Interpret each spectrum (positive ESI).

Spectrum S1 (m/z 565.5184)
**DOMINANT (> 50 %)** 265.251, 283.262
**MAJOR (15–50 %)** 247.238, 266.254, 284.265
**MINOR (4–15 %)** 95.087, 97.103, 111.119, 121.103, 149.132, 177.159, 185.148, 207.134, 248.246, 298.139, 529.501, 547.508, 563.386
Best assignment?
The ion is C36H69O4+. (p = 1.00). RT = 7.7 min.
Peak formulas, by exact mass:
- m/z 95.087 C7H11+
- m/z 111.119 C8H15+
- m/z 149.132 C11H17+
- m/z 265.251 C18H33O+
- m/z 283.262 C18H35O2+
- m/z 529.501 C36H65O2+ (loss of 2 H2O)
- m/z 547.508 C36H67O3+ (loss of H2O)

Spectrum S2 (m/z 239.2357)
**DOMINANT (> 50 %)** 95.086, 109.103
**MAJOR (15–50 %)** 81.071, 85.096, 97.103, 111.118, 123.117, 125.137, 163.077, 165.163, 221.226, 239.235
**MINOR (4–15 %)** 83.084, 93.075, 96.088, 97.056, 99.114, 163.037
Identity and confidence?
The ion is C16H31O+. (p = 1.00). RT = 7.6 min.
Peak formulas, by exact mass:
- m/z 81.071 C6H9+
- m/z 83.084 C6H11+
- m/z 95.086 C7H11+
- m/z 109.103 C8H13+
- m/z 111.118 C8H15+
- m/z 123.117 C9H15+
- m/z 165.163 C12H21+ (loss of C4H10O)
- m/z 221.226 C16H29+ (loss of H2O)
- m/z 239.235 C16H31O+ precursor

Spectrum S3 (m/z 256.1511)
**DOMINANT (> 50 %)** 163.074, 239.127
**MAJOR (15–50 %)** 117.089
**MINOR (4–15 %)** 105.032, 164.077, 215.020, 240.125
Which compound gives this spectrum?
Ion C13H22NO4+, likely [M+NH4]+ of C13H18O4; structure open. Class: Benzene and substituted derivatives. (p = 0.99). RT = 4.1 min.
Peak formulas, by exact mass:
- m/z 105.032 C7H5O+
- m/z 117.089 C6H13O2+
- m/z 163.074 C10H11O2+ (loss of C3H11NO2)
- m/z 239.127 C13H19O4+ (loss of NH3)
- m/z 240.125 C12H18NO4+ (loss of CH4)

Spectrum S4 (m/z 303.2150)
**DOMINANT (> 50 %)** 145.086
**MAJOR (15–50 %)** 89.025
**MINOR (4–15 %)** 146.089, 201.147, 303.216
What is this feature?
Ion C16H31O5+, likely [M+H]+ of C16H30O5; structure open. (p = 0.99). RT = 6.7 min.
Peak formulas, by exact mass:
- m/z 89.025 C3H5O3+
- m/z 145.086 C7H13O3+
- m/z 201.147 C11H21O3+
- m/z 303.216 C16H31O5+ precursor
Structure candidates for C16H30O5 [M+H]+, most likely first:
- dibutyl 2-butoxybutanedioate, CCCCOC(=O)CC(OCCCC)C(=O)OCCCC: 0.50
- bis(2-methylpropyl) 2-(2-methylpropoxy)butanedioate, CC(C)COC(=O)CC(OCC(C)C)C(=O)OCC(C)C: 0.15
- something else: 0.35

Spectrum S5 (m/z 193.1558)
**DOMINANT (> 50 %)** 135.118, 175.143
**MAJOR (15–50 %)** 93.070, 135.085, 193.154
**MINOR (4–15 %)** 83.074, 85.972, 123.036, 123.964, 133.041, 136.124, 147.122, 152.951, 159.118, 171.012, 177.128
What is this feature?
The ion is C13H21O+. (p = 0.91). RT = 4.7 min.
Peak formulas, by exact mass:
- m/z 93.070 C7H9+
- m/z 135.118 C10H15+ (loss of C3H6O)
- m/z 159.118 C12H15+ (loss of CH6O)
- m/z 177.128 C12H17O+ (loss of CH4)
Structure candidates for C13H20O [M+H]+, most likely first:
- Ionone, CC(=O)C=CC1C(C)=CCCC1(C)C: 0.22
- beta-ionone, CC(=O)C=CC1=C(C)CCCC1(C)C: 0.18
- pseudoionone, CC(=O)C=CC=C(C)CCC=C(C)C: 0.08
- CC(=O)CCC1=C(C)C=CCC1(C)C: 0.07
- 6,8-Nonadien-2-one, 6-methyl-5-(1-methylethylidene)-, C=CC=C(C)C(CCC(C)=O)=C(C)C: 0.07
- something else: 0.38

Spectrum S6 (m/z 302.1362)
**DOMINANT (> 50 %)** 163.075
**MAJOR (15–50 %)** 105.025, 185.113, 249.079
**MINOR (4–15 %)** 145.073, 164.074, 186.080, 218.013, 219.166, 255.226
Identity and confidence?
The ion is C17H20NO4+. Another ion of the same compound would help confirm this. (p = 0.93). RT = 5.8 min.
Peak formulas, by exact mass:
- m/z 163.075 C10H11O2+

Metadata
Source given for the study: environmental samples
Instrument: maXis
Run details: setting: temperate forest facility; material: soil swab near human cadaver; method: reverse phase C18, positive ESI, maXis II; treatment: cadaver decomposition
Project: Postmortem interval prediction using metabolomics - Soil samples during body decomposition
